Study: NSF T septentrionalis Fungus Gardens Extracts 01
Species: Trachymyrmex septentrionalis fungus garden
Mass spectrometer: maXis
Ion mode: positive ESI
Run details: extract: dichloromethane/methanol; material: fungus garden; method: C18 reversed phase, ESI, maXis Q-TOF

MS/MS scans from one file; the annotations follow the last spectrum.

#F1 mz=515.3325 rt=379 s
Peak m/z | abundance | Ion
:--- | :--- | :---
194.1538 | 11 | C12H20NO+
212.1645 | 23 | C12H22NO2+
213.1687 | 3 | 
216.1604 | 3 | 
230.1749 | 6 | C12H24NO3+
230.2258 | 1 | 
240.1592 | 100 | C13H22NO3+
241.1620 | 12 | 
247.2069 | 2 | 
258.1699 | 16 | C13H24NO4+
259.1732 | 5 | 
277.1806 | 2 | 
344.1611 | 1 | 
410.2942 | 2 | 
451.3139 | 2 | 
470.3409 | 1 | 
497.3272 | 3 | 
512.2825 | 2 | 
#F2 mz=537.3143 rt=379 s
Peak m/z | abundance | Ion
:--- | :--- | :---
262.1444 | 7 | C15H20NO3+
264.9116 | 2 | 
280.1526 | 62 | C13H23NNaO4+
281.1545 | 9 | 
282.1540 | 2 | 
295.1812 | 2 | 
309.0596 | 2 | 
326.1430 | 2 | 
370.0449 | 2 | 
432.2807 | 2 | 
450.2850 | 14 | C25H40NO6+ (CH6NNaO2 lost)
451.2856 | 2 | 
475.3104 | 2 | 
475.4149 | 2 | 
502.2971 | 3 | 
519.3060 | 17 | C26H44N2NaO7+ (H2O lost)
520.3100 | 4 | 
537.3138 | 100 | C26H46N2NaO8+ precursor
#F3 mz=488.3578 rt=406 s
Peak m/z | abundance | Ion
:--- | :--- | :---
177.1287 | 7 | 
181.0943 | 8 | 
197.0493 | 8 | 
229.2031 | 6 | 
233.1899 | 100 | C16H25O+
234.1904 | 10 | 
246.9878 | 6 | 
259.2073 | 11 | 
274.2090 | 7 | 
275.0921 | 7 | 
277.2171 | 76 | 
278.2265 | 8 | 
321.2448 | 8 | 
334.9624 | 6 | 
359.2059 | 12 | C18H31O7+
399.2935 | 7 | 
451.2777 | 8 | 
461.1987 | 8 | 
#F4 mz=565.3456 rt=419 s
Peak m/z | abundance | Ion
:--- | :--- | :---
216.1093 | 1 | 
234.8701 | 1 | 
262.1443 | 2 | C15H20NO3+
276.1585 | 2 | C16H22NO3+
280.1525 | 26 | C13H23NNaO4+
290.1710 | 3 | 
306.1575 | 2 | 
308.1811 | 18 | 
309.1876 | 3 | 
316.0837 | 2 | 
478.3171 | 6 | C27H44NO6+ (CH6NNaO2 lost)
487.3192 | 2 | 
547.3365 | 9 | C28H48N2NaO7+ (H2O lost)
548.3302 | 5 | 
552.3112 | 2 | 
563.2794 | 3 | 
563.3304 | 3 | 
565.3448 | 100 | C28H50N2NaO8+ precursor
#F5 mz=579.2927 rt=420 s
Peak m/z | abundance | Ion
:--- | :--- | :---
237.0894 | 1 | 
280.1511 | 1 | 
301.1401 | 100 | C16H22NaO4+
301.2103 | 2 | 
302.1433 | 16 | 
303.1453 | 3 | 
320.1642 | 1 | 
340.1711 | 1 | 
349.2476 | 1 | 
350.2675 | 11 | 
351.2683 | 2 | 
369.1929 | 1 | 
377.9158 | 1 | 
393.0856 | 2 | 
#F6 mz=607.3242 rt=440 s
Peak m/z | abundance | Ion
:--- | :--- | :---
203.1433 | 2 | 
207.1353 | 1 | 
245.0782 | 48 | C12H14NaO4+
246.0811 | 3 | 
264.9492 | 1 | 
295.1072 | 2 | 
299.2557 | 1 | 
301.1331 | 2 | 
311.2680 | 2 | 
315.1561 | 100 | C17H24NaO4+
315.2266 | 1 | 
316.1583 | 16 | 
333.1678 | 3 | 
388.2497 | 2 | 
415.1833 | 1 | 
461.1556 | 1 | 
469.2619 | 1 | 
605.4280 | 3 | 
#F7 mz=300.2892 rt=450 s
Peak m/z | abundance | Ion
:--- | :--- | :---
169.0704 | 5 | 
173.1350 | 5 | 
176.0622 | 5 | 
195.0818 | 12 | 
199.1442 | 6 | 
205.0983 | 6 | 
207.1142 | 7 | 
209.1416 | 6 | 
220.1660 | 9 | 
223.1119 | 22 | 
224.1169 | 7 | 
248.8784 | 6 | 
255.2054 | 7 | 
268.2555 | 6 | 
282.2784 | 100 | C18H36NO+ (H2O lost)
283.2683 | 34 | 
284.2700 | 5 | 
284.3014 | 5 | 
#F8 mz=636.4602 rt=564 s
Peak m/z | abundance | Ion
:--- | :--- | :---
191.1788 | 5 | C14H23+
218.1186 | 4 | 
251.1395 | 4 | C11H24O4P+
254.2408 | 4 | 
268.2617 | 4 | 
271.2269 | 4 | C16H31O3+
279.1364 | 4 | 
298.2166 | 4 | 
317.1882 | 11 | 
335.1938 | 8 | 
391.2560 | 4 | 
465.3398 | 5 | 
495.4421 | 100 | C31H59O4+
496.4440 | 39 | 
497.4473 | 12 | 
633.4250 | 5 | 
634.4631 | 7 | 
636.4540 | 5 | C33H67NO8P+ precursor
#F9 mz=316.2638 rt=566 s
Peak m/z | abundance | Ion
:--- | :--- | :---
178.1232 | 1 | 
179.1231 | 1 | 
179.1425 | 1 | 
188.1047 | 1 | 
204.1333 | 1 | 
218.1536 | 4 | C14H20NO+ (C7H14 lost)
219.1573 | 3 | 
234.1856 | 39 | C15H24NO+ (C6H10 lost)
235.1885 | 7 | 
248.1005 | 1 | 
260.1997 | 1 | 
296.1061 | 1 | 
301.1749 | 1 | 
301.2379 | 1 | 
316.2631 | 100 | C21H34NO+ precursor
#F10 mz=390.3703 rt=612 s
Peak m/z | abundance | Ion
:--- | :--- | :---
216.1309 | 5 | 
227.0392 | 7 | 
265.1584 | 10 | 
279.1880 | 8 | 
291.3087 | 13 | 
312.3265 | 100 | C20H42NO+ (C4H7Na lost)
313.3252 | 10 | 
341.1957 | 13 | 
342.3116 | 9 | 
372.2539 | 11 | 
388.2552 | 11 | 
388.2952 | 8 | 
390.3688 | 23 | C24H49NNaO+ precursor

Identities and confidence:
F1 (515.3325): Composition C26H47N2O8+; not identified further. Class: Macrolides and analogues.
F2 (537.3143): Composition C26H46N2NaO8+; not identified further. Class: Macrolides and analogues.
F3 (488.3578): Composition C26H50NO7+; not identified further. Class: Phenol ethers.
F4 (565.3456): C28H50N2NaO8+; most likely C28H50N2O8 as [M+Na]+. No structure assigned.
Structure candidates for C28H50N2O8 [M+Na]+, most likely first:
  Serratamolide C, CCCCCCCCCC1CC(=O)NC(CO)C(=O)OC(CCCCCCC)CC(=O)NC(CO)C(=O)O1 0.27
  something else 0.73
F5 (579.2927): Composition C32H44NaO8+; not identified further.
F6 (607.3242): Composition C34H48NaO8+; not identified further. Class: Benzene and substituted derivatives.
F7 (300.2892): Composition C18H38NO2+; not identified further.
F8 (636.4602): [M+H]+ of PE 28:0, C33H66NO8P (rule-based lipid annotation). Sum composition; the individual chains are not resolved.
F9 (316.2638): C21H34NO+; most likely C21H33NO as [M+H]+. No structure assigned.
Structure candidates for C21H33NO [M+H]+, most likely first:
  2,6-ditert-butyl-4-(cyclohexyliminomethyl)phenol, CC(C)(C)c1cc(C=NC2CCCCC2)cc(C(C)(C)C)c1O 0.28
  2,4-ditert-butyl-6-(cyclohexyliminomethyl)phenol, CC(C)(C)c1cc(C=NC2CCCCC2)c(O)c(C(C)(C)C)c1 0.26
  something else 0.46
F10 (390.3703): C24H49NNaO+; most likely C24H49NO as [M+Na]+. No structure assigned. Class: Fatty Acyls. Another ion of the same compound would help confirm this.
